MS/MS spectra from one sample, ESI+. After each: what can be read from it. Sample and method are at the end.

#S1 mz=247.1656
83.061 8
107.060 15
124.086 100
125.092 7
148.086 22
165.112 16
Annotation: Best ion formula, uncertain: C12H19N6+. Elutes at 731 s.
Fragment ions: 83.061 C4H7N2+ | 107.060 C6H7N2+ | 124.086 C6H10N3+ | 148.086 C8H10N3+ | 165.112 C8H13N4+

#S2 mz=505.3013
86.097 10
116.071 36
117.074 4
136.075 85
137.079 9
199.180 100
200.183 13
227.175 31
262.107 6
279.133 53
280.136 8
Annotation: Ion C26H41N4O6+, likely [M+H]+ of C26H40N4O6; structure open. Elutes at 201 s.
Fragment ions: 86.097 C5H12N+ | 116.071 C5H10NO2+ | 136.075 C8H10NO+ | 199.180 C11H23N2O+ | 227.175 C12H23N2O2+ | 262.107 C14H16NO4+ | 279.133 C14H19N2O4+

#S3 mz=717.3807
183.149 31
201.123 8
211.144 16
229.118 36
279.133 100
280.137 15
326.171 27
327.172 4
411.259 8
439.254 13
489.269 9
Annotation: Ion C35H53N6O10+, likely [M+H]+ of C35H52N6O10; structure open. Elutes at 199 s.
Fragment ions: 201.123 C9H17N2O3+ | 211.144 C11H19N2O2+ | 229.118 C10H17N2O4+ | 279.133 C14H19N2O4+ | 326.171 C15H24N3O5+
Possible structures for C35H52N6O10 [M+H]+ (probability): CCC(C)C(NC(=O)C1CCCN1C(=O)C(CCC(=O)O)NC(=O)C(N)C(C)C)C(=O)N1CCCC1C(=O)NC(Cc1ccc(O)cc1)C(=O)O: 0.44 | CC(C)CC(NC(=O)C1CCCN1C(=O)C(CCC(=O)O)NC(=O)C(N)C(C)C)C(=O)N1CCCC1C(=O)NC(Cc1ccc(O)cc1)C(=O)O: 0.12 | something else: 0.44

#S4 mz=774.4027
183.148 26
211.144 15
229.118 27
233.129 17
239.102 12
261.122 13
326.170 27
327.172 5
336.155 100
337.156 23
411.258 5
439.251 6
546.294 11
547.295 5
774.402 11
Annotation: Ion C37H56N7O11+, likely [M+H]+ of C37H55N7O11; structure open. Class: Polypeptides. Elutes at 195 s.
Fragment ions: 211.144 C11H19N2O2+ | 233.129 C13H17N2O2+ | 239.102 C11H15N2O4+ | 774.402 precursor

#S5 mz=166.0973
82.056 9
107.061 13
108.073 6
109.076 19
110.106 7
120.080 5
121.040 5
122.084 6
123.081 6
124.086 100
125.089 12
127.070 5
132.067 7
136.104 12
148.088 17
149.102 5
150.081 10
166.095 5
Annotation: Ion C8H12N3O+, likely [M+H]+ of C8H11N3O; structure open. Elutes at 728 s.
Fragment ions: 107.061 C6H7N2+ | 109.076 C6H9N2+ | 121.040 C6H5N2O+ | 124.086 C6H10N3+ | 148.088 C8H10N3+ | 166.095 precursor

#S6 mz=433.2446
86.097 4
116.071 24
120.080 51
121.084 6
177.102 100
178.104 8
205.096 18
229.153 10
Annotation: Ion C22H33N4O5+, likely [M+H]+ of C22H32N4O5; structure open. Elutes at 213 s.
Fragment ions: 86.097 C5H12N+ | 116.071 C5H10NO2+ | 120.080 C8H10N+ | 177.102 C10H13N2O+ | 205.096 C11H13N2O2+
Possible structures for C22H32N4O5 [M+H]+ (probability): CC(C)CC(NC(=O)C(Cc1ccccc1)NC(=O)CN)C(=O)N1CCCC1C(=O)O (in silico): 0.12 | CCC(C)C(NC(=O)C(Cc1ccccc1)NC(=O)CN)C(=O)N1CCCC1C(=O)O (in silico): 0.08 | something else: 0.80

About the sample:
Organism: Homo sapiens
MS platform: maXis
Run details: clinical group: healthy; method: positive ESI, C18 RP-UPLC, maXis Impact, 5 uL injection; extract: methanol-water (4:1); material: breast milk
Repository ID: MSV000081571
